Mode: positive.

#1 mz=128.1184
59.0611 <4>  70.0658 <45>(C4H8N+ loss of C2H6N2)  82.0657 <13>(C5H8N+ loss of CH6N2)  85.0765 <11>(C4H9N2+ loss of C2H5N)  86.0604 <4>  86.0970 <3>  111.0919 <100>(C6H11N2+ loss of NH3)  128.1183 <14>(C6H14N3+ (precursor))
What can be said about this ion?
Ion C6H14N3+, likely [M+H]+ of C6H13N3; structure open. (p = 0.91). RT = 575 s.
Structure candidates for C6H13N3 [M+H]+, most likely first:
  2-(2-methyl-4,5-dihydroimidazol-1-yl)ethanamine, CC1=NCCN1CCN 0.23
  (2-methyl-1,4,5,6-tetrahydropyrimidin-6-yl)methanamine, CC1=NCCC(CN)N1 0.06
  2,6-dimethyl-1,4,5,6-tetrahydropyrimidin-4-amine, CC1=NC(N)CC(C)N1 0.04
  other 0.67

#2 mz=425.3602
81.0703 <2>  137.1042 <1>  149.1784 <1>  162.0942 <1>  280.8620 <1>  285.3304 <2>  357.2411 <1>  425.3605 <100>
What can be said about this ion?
Not annotated. RT = 574 s

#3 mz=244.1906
55.0549 <13>(C4H7+ loss of C9H19NO3)  57.0706 <11>(C4H9+ loss of C9H17NO3)  58.0658 <3>  67.0548 <9>(C5H7+ loss of C8H19NO3)  69.0705 <9>(C5H9+ loss of C8H17NO3)  81.0705 <14>(C6H9+ loss of C7H17NO3)  83.0861 <12>(C6H11+ loss of C7H15NO3)  86.0605 <3>  93.0705 <3>  95.0859 <14>(C7H11+ loss of C6H15NO3)  97.1016 <12>(C7H13+ loss of C6H13NO3)  100.0762 <4>(C5H10NO+ loss of C8H16O2)  107.0608 <4>  107.0856 <8>(C8H11+ loss of C5H15NO3)  107.9671 <5>  111.0808 <3>  121.1013 <9>(C9H13+ loss of C4H13NO3)  163.1480 <12>(C12H19+ loss of CH7NO3)  180.1747 <20>(C12H22N+ loss of CH2O2 + H2O)  181.1591 <3>  208.1696 <4>  216.1248 <4>  226.1801 <100>(C13H24NO2+ loss of H2O)  226.2142 <21>
Which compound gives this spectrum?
Ion C13H26NO3+, likely [M+H]+ of C13H25NO3; structure open. Class: Fatty Acyls. (p = 0.96). RT = 573 s.
Structure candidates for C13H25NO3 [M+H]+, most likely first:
  13-amino-13-oxotridecanoic acid, NC(=O)CCCCCCCCCCCC(=O)O (in silico) 0.21
  other 0.79

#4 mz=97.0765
54.0346 <2>(C3H4N+ loss of C2H5N)  56.0502 <19>(C3H6N+ loss of C2H3N)  57.0581 <1>  68.0501 <2>(C4H6N+ loss of CH3N)  69.0453 <2>(C3H5N2+ loss of C2H4)  70.0658 <12>(C4H8N+ loss of HCN)  80.0500 <4>(C5H6N+ loss of NH3)  82.0531 <2>  97.0764 <100>(C5H9N2+ (precursor))
Annotation?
Ion formula C5H9N2+; adduct and structure open. (p = 1.00). RT = 574 s

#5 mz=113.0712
54.0346 <17>(C3H4N+ loss of C2H5NO)  69.0342 <7>(C4H5O+ loss of CH4N2)  70.0658 <9>(C4H8N+ loss of HNCO)  83.0609 <100>(C4H7N2+ loss of CH2O)  86.0605 <8>(C4H8NO+ loss of HCN)  90.0012 <17>  95.0607 <7>(C5H7N2+ loss of H2O)  96.0812 <7>  99.0064 <12>  113.0712 <11>(C5H9N2O+ (precursor))
Which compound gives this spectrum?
Ion formula C5H9N2O+; adduct and structure open. (p = 1.00). RT = 573 s.
Structure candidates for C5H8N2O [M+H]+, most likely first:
  2H-pyrimidin-1-ylmethanol, OCN1C=CC=NC1 0.24
  N#CCCN1COC1 (in silico) 0.03
  other 0.73

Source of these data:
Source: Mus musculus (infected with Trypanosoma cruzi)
Instrument: Q Exactive
Preparation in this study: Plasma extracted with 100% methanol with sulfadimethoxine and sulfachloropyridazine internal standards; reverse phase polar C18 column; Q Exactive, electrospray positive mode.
Method: polar C18, positive mode, Q Exactive
Material: blood plasma
Treatment: benznidazole
Latitude and longitude as deposited: 35.19 N, 97.44 W
Health: acute Chagas disease
Extract: methanol (100%)
Dataset: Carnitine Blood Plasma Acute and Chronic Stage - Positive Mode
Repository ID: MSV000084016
